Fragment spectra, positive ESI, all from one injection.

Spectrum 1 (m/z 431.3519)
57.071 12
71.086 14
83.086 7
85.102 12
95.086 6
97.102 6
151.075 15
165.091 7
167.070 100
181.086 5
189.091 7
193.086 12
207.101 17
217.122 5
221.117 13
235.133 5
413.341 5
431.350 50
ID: Ion formula C28H47O3+; adduct and structure open. Likely class: Prenol lipids. Eluted at 7.9 min.
Fragment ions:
  57.071: C4H9+
  71.086: C5H11+
  83.086: C6H11+
  85.102: C6H13+
  95.086: C7H11+
  97.102: C7H13+
  151.075: C9H11O2+
  165.091: C10H13O2+
  167.070: C9H11O3+
  181.086: C10H13O3+
  189.091: C12H13O2+
  193.086: C11H13O3+
  207.101: C12H15O3+
  217.122: C14H17O2+
  221.117: C13H17O3+
  235.133: C14H19O3+
  413.341: C28H45O2+ loss of H2O
  431.350: precursor

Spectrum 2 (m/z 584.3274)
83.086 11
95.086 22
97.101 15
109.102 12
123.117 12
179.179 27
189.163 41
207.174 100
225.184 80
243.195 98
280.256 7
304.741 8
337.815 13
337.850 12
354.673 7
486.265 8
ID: Ion C26H50NO13+, likely [M+NH4]+ of C26H46O13; structure open. Eluted at 5.8 min.
Fragment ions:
  83.086: C6H11+
  95.086: C7H11+
  97.101: C7H13+
  109.102: C8H13+
  123.117: C9H15+
  179.179: C13H23+
  189.163: C14H21+
  207.174: C14H23O+
  225.184: C14H25O2+
  243.195: C14H27O3+

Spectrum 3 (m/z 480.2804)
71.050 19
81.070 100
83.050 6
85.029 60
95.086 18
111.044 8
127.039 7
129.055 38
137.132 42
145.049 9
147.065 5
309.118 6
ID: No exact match. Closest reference: Linalyl beta-vicianoside, C=CC(C)(CCC=C(C)C)OC1OC(COC2OCC(O)C(O)C2O)C(O)C(O)C1O ([M+NH4]+ 466.2647), shifted by +14.0157 (+CH2). Formula C22H38O10, [M+NH4]+. Suggests one more CH2 (methylated form or homolog). The formula is firmer than the structure. Eluted at 5.7 min.
Fragment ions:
  71.050: C4H7O+
  81.070: C6H9+
  83.050: C5H7O+
  85.029: C4H5O2+
  95.086: C7H11+
  111.044: C6H7O2+
  127.039: C6H7O3+
  129.055: C6H9O3+
  137.132: C10H17+
  145.049: C6H9O4+
  147.065: C6H11O4+
  309.118: C12H21O9+

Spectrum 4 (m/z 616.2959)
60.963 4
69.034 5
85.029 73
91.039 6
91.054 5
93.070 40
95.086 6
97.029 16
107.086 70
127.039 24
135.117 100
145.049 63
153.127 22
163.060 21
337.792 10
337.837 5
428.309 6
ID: Ion C29H46NO13+, likely [M+NH4]+ of C29H42O13; structure open. Likely class: Prenol lipids. Eluted at 5.9 min.
Fragment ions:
  69.034: C4H5O+
  85.029: C4H5O2+
  91.039: C3H7O3+
  91.054: C7H7+
  93.070: C7H9+
  95.086: C7H11+
  97.029: C5H5O2+
  107.086: C8H11+
  127.039: C6H7O3+
  135.117: C10H15+
  145.049: C6H9O4+
  153.127: C10H17O+
  163.060: C6H11O5+

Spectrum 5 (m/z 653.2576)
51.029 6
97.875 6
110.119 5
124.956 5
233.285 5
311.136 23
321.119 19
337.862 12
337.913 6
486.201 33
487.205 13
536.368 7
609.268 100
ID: Ion C34H38N4NaO8+, likely [M+Na]+ of C34H38N4O8; structure open. Likely class: Tetrapyrroles and derivatives. This ion alone may not settle the call. Eluted at 5.8 min.
Fragment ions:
  321.119: C14H17N4O5+
  609.268: C33H38N4NaO6+ loss of CO2

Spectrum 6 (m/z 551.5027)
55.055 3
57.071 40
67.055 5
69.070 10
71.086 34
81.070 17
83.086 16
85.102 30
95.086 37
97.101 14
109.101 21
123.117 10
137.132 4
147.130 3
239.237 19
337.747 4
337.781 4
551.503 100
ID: Ion formula C35H67O4+; adduct and structure open. Likely class: Glycerolipids. Eluted at 7.6 min.
Fragment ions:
  55.055: C4H7+
  57.071: C4H9+
  67.055: C5H7+
  69.070: C5H9+
  71.086: C5H11+
  81.070: C6H9+
  83.086: C6H11+
  85.102: C6H13+
  95.086: C7H11+
  97.101: C7H13+
  109.101: C8H13+
  123.117: C9H15+
  137.132: C10H17+
  239.237: C16H31O+
  551.503: precursor

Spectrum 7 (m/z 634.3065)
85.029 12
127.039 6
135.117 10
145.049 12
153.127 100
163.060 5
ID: Ion C29H48NO14+, likely [M+NH4]+ of C29H44O14; structure open. Eluted at 5.5 min.
Fragment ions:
  85.029: C4H5O2+
  127.039: C6H7O3+
  135.117: C10H15+
  145.049: C6H9O4+
  153.127: C10H17O+
  163.060: C6H11O5+

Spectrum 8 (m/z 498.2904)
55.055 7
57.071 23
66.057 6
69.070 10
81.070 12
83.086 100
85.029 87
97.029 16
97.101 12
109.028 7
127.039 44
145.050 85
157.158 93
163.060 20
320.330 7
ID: Ion C22H44NO11+, likely [M+NH4]+ of C22H40O11; structure open. Eluted at 5.5 min.
Ranked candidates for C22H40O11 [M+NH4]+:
  CC(C)=CCCC(C)CCOC1OC(CO)C(OC2OC(CO)C(O)C(O)C2O)C(O)C1O, p=8%
  CC1CCC(C(C)C)C(OC2OC(CO)C(O)C(O)C2OC2OC(CO)C(O)C(O)C2O)C1, p=4%
  other, p=88%
Fragment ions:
  55.055: C4H7+
  57.071: C4H9+
  69.070: C5H9+
  81.070: C6H9+
  83.086: C6H11+
  85.029: C4H5O2+
  97.029: C5H5O2+
  97.101: C7H13+
  109.028: C6H5O2+
  127.039: C6H7O3+
  145.050: C6H9O4+
  157.158: C10H21O+
  163.060: C6H11O5+

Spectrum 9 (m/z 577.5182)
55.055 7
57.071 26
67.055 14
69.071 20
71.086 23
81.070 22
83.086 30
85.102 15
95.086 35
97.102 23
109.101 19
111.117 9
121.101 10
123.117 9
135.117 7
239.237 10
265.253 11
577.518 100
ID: Ion formula probably C37H69O4+. Eluted at 7.3 min.
Fragment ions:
  55.055: C4H7+
  57.071: C4H9+
  67.055: C5H7+
  69.071: C5H9+
  71.086: C5H11+
  81.070: C6H9+
  83.086: C6H11+
  85.102: C6H13+
  95.086: C7H11+
  97.102: C7H13+
  109.101: C8H13+
  111.117: C8H15+
  121.101: C9H13+
  123.117: C9H15+
  135.117: C10H15+
  239.237: C16H31O+
  265.253: C18H33O+
  577.518: precursor

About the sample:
Organism or sample type: Asplenium musifolium
Mass spectrometer: Orbitrap Fusion
Material: flower
Setting: botanical garden, adult live plants
Study: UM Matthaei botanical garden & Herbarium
